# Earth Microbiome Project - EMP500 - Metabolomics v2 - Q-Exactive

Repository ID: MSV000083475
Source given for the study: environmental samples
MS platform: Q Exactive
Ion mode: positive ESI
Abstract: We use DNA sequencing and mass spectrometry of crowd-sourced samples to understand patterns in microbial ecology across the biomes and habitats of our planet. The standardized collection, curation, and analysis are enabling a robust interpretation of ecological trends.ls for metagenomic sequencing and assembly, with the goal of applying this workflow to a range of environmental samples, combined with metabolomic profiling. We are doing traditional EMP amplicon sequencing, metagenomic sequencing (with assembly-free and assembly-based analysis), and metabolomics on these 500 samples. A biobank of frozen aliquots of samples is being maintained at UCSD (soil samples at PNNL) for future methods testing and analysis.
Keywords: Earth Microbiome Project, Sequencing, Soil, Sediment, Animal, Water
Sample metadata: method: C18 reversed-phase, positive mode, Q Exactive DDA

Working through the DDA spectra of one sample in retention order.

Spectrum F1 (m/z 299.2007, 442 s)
67.055:9[C5H7+] 69.034:8[C4H5O+] 79.054:9[C6H7+] 81.070:10[C6H9+] 91.054:11[C7H7+] 93.070:12[C7H9+] 95.086:11[C7H11+] 105.070:10[C8H9+] 107.085:6[C8H11+] 117.070:11[C9H9+] 119.085:12[C9H11+] 129.070:19[C10H9+] 131.085:16 133.101:8 141.070:9[C11H9+] 143.086:20[C11H11+] 145.101:14 155.085:11[C12H11+] 157.101:17[C12H13+] 159.117:9[C12H15+] 169.101:15[C13H13+] 171.117:17[C13H15+] 181.101:6[C14H13+] 183.117:14[C14H15+] 185.096:9[C13H13O+] 185.132:12[C14H17+] 195.117:7[C15H15+] 197.132:15[C15H17+] 199.148:7[C15H19+] 201.127:9[C14H17O+ (loss of C6H10O)] 215.143:16[C15H19O+ (loss of C5H8O)] 239.179:8[C18H23+ (loss of C2H4O2)] 253.195:7[C19H25+ (loss of CH2O2)] 263.179:8[C20H23+ (loss of 2 H2O)] 281.190:23[C20H25O+ (loss of H2O)] 299.201:100[precursor]
The ion is C20H27O2+. Estimated probability 1.00.

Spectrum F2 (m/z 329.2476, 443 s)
67.055:12[C5H7+] 69.070:10[C5H9+] 79.054:9[C6H7+] 81.070:22[C6H9+] 91.054:17[C7H7+] 93.070:15[C7H9+] 95.085:13[C7H11+] 105.070:12[C8H9+] 107.085:11[C8H11+] 117.070:65[C9H9+] 119.085:21[C9H11+] 121.101:12[C9H13+] 129.070:14[C10H9+] 131.085:45 133.101:19 135.117:7[C10H15+] 143.086:12[C11H11+] 145.101:45 147.117:9[C11H15+] 157.101:13[C12H13+] 159.117:33[C12H15+] 171.117:17[C13H15+] 173.132:29[C13H17+] 183.116:8[C14H15+] 185.132:15[C14H17+] 187.148:17[C14H19+] 195.117:10 197.132:8[C15H17+] 199.148:18[C15H19+] 201.163:9[C15H21+] 209.133:10 223.148:9 241.195:18[C18H25+ (loss of C4H8O2)] 265.195:24[C20H25+ (loss of C2H8O2)] 283.205:35[C20H27O+ (loss of C2H6O)] 329.247:100[precursor]
The ion is C22H33O2+. Estimated probability 1.00.

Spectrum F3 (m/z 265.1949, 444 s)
55.055:5[C4H7+] 67.055:14[C5H7+] 69.070:11[C5H9+] 71.086:5[C5H11+] 79.054:8[C6H7+] 81.070:17[C6H9+] 83.086:11[C6H11+] 91.054:5[C7H7+] 93.070:13[C7H9+] 94.065:10 95.069:9 95.086:15[C7H11+] 97.101:7[C7H13+] 107.085:10[C8H11+] 109.101:11[C8H13+] 121.101:11[C9H13+] 123.081:5 123.117:6[C9H15+] 131.086:8 135.117:9[C10H15+] 141.070:10[C11H9+] 145.102:6 149.133:6[C11H17+] 150.127:9 151.131:13 155.086:5[C12H11+] 167.086:7[C13H11+ (loss of C7H14)] 169.101:12[C13H13+ (loss of C7H12)] 171.117:9[C13H15+ (loss of C7H10)] 181.101:38[C14H13+ (loss of C6H12)] 183.117:18[C14H15+ (loss of C6H10)] 195.117:36[C15H15+ (loss of C5H10)] 197.132:12[C15H17+ (loss of C5H8)] 209.132:20[C16H17+ (loss of C4H8)] 223.148:39[C17H19+ (loss of C3H6)] 265.196:100[precursor]
The ion is C20H25+. Estimated probability 0.99.

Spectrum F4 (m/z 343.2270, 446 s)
55.055:13[C4H7+] 67.055:22[C5H7+] 69.070:16[C5H9+] 71.086:49[C5H11+] 79.054:14[C6H7+] 81.070:30[C6H9+] 91.054:20[C7H7+] 93.070:18[C7H9+] 95.086:19[C7H11+] 99.080:28[C6H11O+] 105.070:27[C8H9+] 117.070:61[C9H9+] 119.086:16[C9H11+] 129.070:24[C10H9+] 131.085:65 133.101:13 143.086:22[C11H11+] 145.101:29 151.112:62[C10H15O+] 155.086:20[C12H11+] 157.101:17[C12H13+] 159.080:18[C11H11O+] 159.117:15[C12H15+] 167.085:13[C13H11+] 169.101:13[C13H13+] 181.101:27[C14H13+] 185.133:14[C14H17+] 195.117:12[C15H15+] 199.112:29[C14H15O+] 201.127:19[C14H17O+] 201.164:13[C15H21+] 253.160:13[C18H21O+ (loss of C4H10O2)] 255.174:45[C18H23O+ (loss of C4H8O2)] 279.174:24[C20H23O+ (loss of C2H8O2)] 297.185:26[C20H25O2+ (loss of C2H6O)] 343.226:100[precursor]
The ion is C22H31O3+. Estimated probability 1.00.
Candidates for C22H32O4 [M+H-H2O]+, with the chance of each: Iloprost, CC#CCC(C)C(O)C=CC1C(O)CC2CC(=CCCCC(=O)O)CC21, p=0.11; none of these, p=0.89

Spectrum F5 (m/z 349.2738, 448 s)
69.070:4[C5H9+] 71.086:3[C5H11+] 81.070:5[C6H9+] 93.070:4[C7H9+] 95.086:5[C7H11+] 107.086:4[C8H11+] 109.065:5[C7H9O+] 109.101:3[C8H13+] 119.085:3[C9H11+] 121.101:4[C9H13+] 123.080:25[C8H11O+] 133.101:3 179.143:68[C12H19O+] 293.211:15[C18H29O3+ (loss of C4H8)] 331.263:7[C22H35O2+ (loss of H2O)] 349.274:100[precursor]
C22H37O3+; most likely C22H36O3 as [M+H]+. No structure assigned. Estimated probability 0.79.
Candidates for C22H36O3 [M+H]+, with the chance of each: 12,15-Epoxy-13,14-dimethyleicosa-10,12,14-trienoic acid, CCCCCc1oc(C=CCCCCCCCCC(=O)O)c(C)c1C, p=0.38; none of these, p=0.62

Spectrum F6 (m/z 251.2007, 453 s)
55.018:37[C3H3O+] 55.055:40[C4H7+] 57.070:36[C4H9+] 67.055:67[C5H7+] 69.070:50[C5H9+] 71.086:25[C5H11+] 79.054:38[C6H7+] 81.070:100[C6H9+] 83.086:28[C6H11+] 91.054:16[C7H7+] 93.070:78[C7H9+] 95.049:31[C6H7O+] 95.085:73[C7H11+] 97.065:29[C6H9O+] 97.101:28[C7H13+] 107.086:49[C8H11+] 109.101:60[C8H13+] 121.101:73[C9H13+] 123.117:35[C9H15+] 125.060:14[C7H9O2+] 125.096:64[C8H13O+] 131.085:17 135.080:19[C9H11O+] 135.117:52[C10H15+] 139.112:25[C9H15O+] 141.127:20[C9H17O+] 145.101:19 149.096:19[C10H13O+] 149.132:24[C11H17+] 153.070:21 163.112:13[C11H15O+ (loss of C5H12O)] 191.179:17[C14H23+ (loss of C2H4O2)] 205.194:34[C15H25+ (loss of CH2O2)] 215.180:21[C16H23+ (loss of 2 H2O)] 233.190:34[C16H25O+ (loss of H2O)] 251.201:89[precursor]
The ion is C16H27O2+. Estimated probability 1.00.

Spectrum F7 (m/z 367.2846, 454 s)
67.055:4 69.070:8 71.086:15 81.070:10[C6H9+] 83.086:8[C6H11+] 93.070:5[C7H9+] 95.085:12[C7H11+] 99.080:14[C6H11O+] 107.086:8[C8H11+] 109.101:7[C8H13+] 119.085:7[C9H11+] 121.102:7[C9H13+] 123.080:13 133.101:7 135.080:5 179.143:37[C12H19O+] 251.201:12[C16H27O2+] 293.212:17[C18H29O3+ (loss of C4H10O)] 303.269:19[C21H35O+ (loss of CH2O2 + H2O)] 321.278:8[C21H37O2+ (loss of CH2O2)] 331.263:45[C22H35O2+ (loss of 2 H2O)] 349.274:100[C22H37O3+ (loss of H2O)]
Level 3: related to FA 18:2;O, with +C4H6O (+70.0419 Da). So [M+H]+ of C22H38O4. Treat the relationship as a lead only.

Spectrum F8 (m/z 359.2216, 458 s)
67.055:6[C5H7+] 69.034:8[C4H5O+] 69.070:8[C5H9+] 71.086:23[C5H11+] 79.054:8[C6H7+] 81.070:12[C6H9+] 87.044:100[C4H7O2+] 91.054:10[C7H7+] 93.070:8[C7H9+] 95.086:10[C7H11+] 99.080:12[C6H11O+] 105.070:12[C8H9+] 107.086:7[C8H11+] 115.039:55[C5H7O3+] 115.075:34[C6H11O2+] 117.070:8[C9H9+] 119.086:9[C9H11+] 129.070:7[C10H9+] 131.086:8 133.101:6 143.070:60[C7H11O3+] 145.101:8 147.080:9[C10H11O+] 155.085:6[C12H11+] 157.065:6[C11H9O+] 159.117:6[C12H15+] 171.081:6[C12H11O+] 175.075:7[C11H11O2+] 197.096:7[C14H13O+] 199.075:6[C13H11O2+] 201.128:8[C14H17O+] 215.107:7[C14H15O2+] 217.123:7[C14H17O2+] 295.170:7 313.178:11 359.219:22[precursor]
The ion is C22H31O4+. Estimated probability 1.00.

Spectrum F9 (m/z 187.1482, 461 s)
67.055:13[C5H7+] 69.070:8[C5H9+] 79.054:16[C6H7+] 81.070:9[C6H9+] 91.054:16[C7H7+ (loss of C7H12)] 93.070:11[C7H9+ (loss of C7H10)] 95.086:76[C7H11+ (loss of C7H8)] 105.070:16[C8H9+ (loss of C6H10)] 107.086:8[C8H11+ (loss of C6H8)] 109.101:4[C8H13+ (loss of C6H6)] 117.070:37[C9H9+ (loss of C5H10)] 119.086:12[C9H11+ (loss of C5H8)] 121.101:4[C9H13+ (loss of C5H6)] 129.070:3[C10H9+ (loss of C4H10)] 131.086:45 133.101:4 141.070:3 143.086:4[C11H11+ (loss of C3H8)] 145.101:41 159.102:11 159.117:19[C12H15+ (loss of C2H4)] 164.984:6 169.102:5 187.148:100[precursor]
The ion is C14H19+. Estimated probability 0.99.

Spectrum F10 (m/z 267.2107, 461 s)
57.070:12[C4H9+] 67.055:10[C5H7+] 81.070:12[C6H9+] 95.086:11[C7H11+] 117.070:10[C9H9+] 129.070:20[C10H9+] 131.086:4 141.070:92[C11H9+] 143.086:10[C11H11+] 155.086:17[C12H11+] 169.101:100[C13H13+ (loss of C7H14)] 183.117:48[C14H15+ (loss of C6H12)] 197.133:10[C15H17+ (loss of C5H10)] 211.148:11[C16H19+ (loss of C4H8)] 267.211:75[precursor]
The ion is C20H27+. Estimated probability 0.98.

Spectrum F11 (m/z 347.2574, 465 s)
55.018:7[C3H3O+] 55.055:4[C4H7+] 67.055:6[C5H7+] 69.070:4[C5H9+] 79.054:6[C6H7+] 81.070:9[C6H9+] 83.086:5[C6H11+] 91.054:7[C7H7+] 93.070:7[C7H9+] 95.086:7[C7H11+] 97.065:3[C6H9O+] 105.070:5[C8H9+] 107.086:6[C8H11+] 109.065:3[C7H9O+] 111.080:14[C7H11O+] 117.070:4[C9H9+] 119.086:8[C9H11+] 121.101:4[C9H13+] 123.080:3[C8H11O+] 129.070:5[C10H9+] 131.086:8 133.101:7 135.080:13[C9H11O+] 145.101:7 147.080:3[C10H11O+] 147.117:6[C11H15+] 149.096:5[C10H13O+] 157.101:6[C12H13+] 159.118:4[C12H15+] 171.117:4[C13H15+] 175.112:6[C12H15O+] 177.127:12[C12H17O+] 191.143:4[C13H19O+] 301.217:5[C20H29O2+ (loss of C2H6O)] 329.247:6[C22H33O2+ (loss of H2O)] 347.257:100[precursor]
The ion is C22H35O3+. Estimated probability 0.96.

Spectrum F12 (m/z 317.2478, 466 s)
55.055:8[C4H7+] 57.070:6[C4H9+] 67.055:11[C5H7+] 69.070:19[C5H9+] 79.054:7[C6H7+] 81.070:17[C6H9+] 83.086:8[C6H11+] 91.054:10[C7H7+] 93.070:17[C7H9+] 95.085:12[C7H11+] 105.070:28[C8H9+] 107.086:16[C8H11+] 109.065:5[C7H9O+] 109.101:7[C8H13+] 117.070:5[C9H9+] 119.086:30[C9H11+] 121.065:16[C8H9O+] 121.101:9[C9H13+] 131.085:10 133.101:17 135.080:13[C9H11O+] 135.117:12[C10H15+] 145.101:12 147.117:18[C11H15+] 149.096:5[C10H13O+] 159.117:8[C12H15+] 161.133:21[C12H17+] 163.112:16[C11H15O+] 165.128:4[C11H17O+] 175.148:8[C13H19+] 177.127:21[C12H17O+] 189.164:5[C14H21+] 271.241:4 289.253:15[C20H33O+ (loss of CO)] 299.200:6 317.247:100[precursor]
The ion is C21H33O2+. Estimated probability 0.99.
